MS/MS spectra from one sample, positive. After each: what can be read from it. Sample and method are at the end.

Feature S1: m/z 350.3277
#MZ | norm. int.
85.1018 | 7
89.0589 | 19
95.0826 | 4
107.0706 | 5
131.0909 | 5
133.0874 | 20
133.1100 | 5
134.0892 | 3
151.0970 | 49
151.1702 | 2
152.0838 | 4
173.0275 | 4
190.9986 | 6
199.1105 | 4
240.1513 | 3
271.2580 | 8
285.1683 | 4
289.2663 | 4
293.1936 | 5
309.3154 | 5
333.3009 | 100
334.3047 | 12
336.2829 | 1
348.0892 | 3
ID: Ion C19H44NO4+, likely [M+NH4]+ of C19H40O4; structure open. Likely class: Organooxygen compounds. Retention time: 425 s.
Chance of each structure for C19H40O4 [M+NH4]+: 2-[2-(2-tridecoxyethoxy)ethoxy]ethanol, CCCCCCCCCCCCCOCCOCCOCCO, p=0.50; 2-[2-[2-(11-methyldodecoxy)ethoxy]ethoxy]ethanol, CC(C)CCCCCCCCCCOCCOCCOCCO, p=0.08; not listed, p=0.42

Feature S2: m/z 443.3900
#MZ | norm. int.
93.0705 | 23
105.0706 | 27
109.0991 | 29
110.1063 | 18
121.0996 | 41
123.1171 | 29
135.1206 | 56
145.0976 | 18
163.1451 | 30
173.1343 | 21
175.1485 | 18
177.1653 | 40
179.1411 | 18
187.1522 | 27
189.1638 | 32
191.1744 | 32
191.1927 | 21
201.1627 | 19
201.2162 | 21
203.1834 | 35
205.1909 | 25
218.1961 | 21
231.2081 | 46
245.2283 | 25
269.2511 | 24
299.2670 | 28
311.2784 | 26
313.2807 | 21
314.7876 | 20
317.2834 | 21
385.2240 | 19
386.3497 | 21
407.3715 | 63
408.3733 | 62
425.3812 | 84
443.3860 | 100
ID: Main product ions: 425.3812 C30H49O+, 407.3715 C30H47+, 231.2081 C17H27+, 121.0996 C9H13+. Ion formula C30H51O2+; adduct and structure open. Retention time: 486 s.

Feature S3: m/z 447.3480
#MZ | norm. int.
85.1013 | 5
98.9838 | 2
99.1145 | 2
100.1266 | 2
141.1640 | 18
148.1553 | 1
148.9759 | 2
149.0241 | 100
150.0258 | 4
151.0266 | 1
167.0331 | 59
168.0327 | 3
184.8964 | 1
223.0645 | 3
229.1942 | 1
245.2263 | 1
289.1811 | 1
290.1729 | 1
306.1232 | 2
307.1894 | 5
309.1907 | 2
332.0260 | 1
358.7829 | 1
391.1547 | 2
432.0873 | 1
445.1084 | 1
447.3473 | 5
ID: Ion C28H47O4+, likely [M+H]+ of C28H46O4; structure open. Likely class: Benzene and substituted derivatives. Retention time: 553 s.
Chance of each structure for C28H46O4 [M+H]+: bis(3-ethyl-2-methylheptan-2-yl) benzene-1,2-dicarboxylate, CCCCC(CC)C(C)(C)OC(=O)c1ccccc1C(=O)OC(C)(C)C(CC)CCCC, p=0.07; bis(2-propylheptyl) benzene-1,2-dicarboxylate, CCCCCC(CCC)COC(=O)c1ccccc1C(=O)OCC(CCC)CCCCC, p=0.06; CC(CCC(=O)OC(C)(C)C)C1CCC2C3C(O)CC4CC(=O)CCC4(C)C3CCC12C, p=0.05; not listed, p=0.82

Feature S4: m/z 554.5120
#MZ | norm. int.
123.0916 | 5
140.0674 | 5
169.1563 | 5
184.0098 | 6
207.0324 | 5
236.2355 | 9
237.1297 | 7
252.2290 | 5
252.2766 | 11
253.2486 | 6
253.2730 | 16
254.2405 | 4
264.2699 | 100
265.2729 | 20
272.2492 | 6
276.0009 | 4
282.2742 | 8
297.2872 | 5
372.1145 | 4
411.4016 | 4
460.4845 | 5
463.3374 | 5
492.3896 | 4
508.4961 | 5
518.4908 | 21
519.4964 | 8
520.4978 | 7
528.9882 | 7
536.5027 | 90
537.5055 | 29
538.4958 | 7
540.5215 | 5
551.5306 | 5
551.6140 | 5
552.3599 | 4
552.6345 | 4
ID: Assigned ions: 536.5027 C34H66NO3+, 518.4908 C34H64NO2+, 264.2699 C18H34N+, 236.2355 C16H30N+. Ion C34H68NO4+, likely [M+H]+ of C34H67NO4; structure open. Likely class: Organooxygen compounds. Retention time: 572 s.

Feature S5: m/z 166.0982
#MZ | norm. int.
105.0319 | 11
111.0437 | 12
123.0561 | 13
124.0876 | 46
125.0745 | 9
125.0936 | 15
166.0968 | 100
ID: Assigned ions: 124.0876 C6H10N3+, 123.0561 C6H7N2O+. Ion C8H12N3O+, likely [M+H]+ of C8H11N3O; structure open. Likely class: Organonitrogen compounds. Retention time: 593 s.
Chance of each structure for C8H11N3O [M+H]+: N-(4,6-dimethylpyrimidin-2-yl)acetamide, CC(=O)Nc1nc(C)cc(C)n1, p=0.05; N-(2,5-dimethylpyrimidin-4-yl)acetamide, CC(=O)Nc1nc(C)ncc1C (in silico), p=0.05; not listed, p=0.90

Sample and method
Organism or sample type: Homo sapiens
Instrument: maXis
Preparation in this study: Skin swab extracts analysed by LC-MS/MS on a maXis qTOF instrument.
This injection: material: skin swab extract
Title: skin swabs
MassIVE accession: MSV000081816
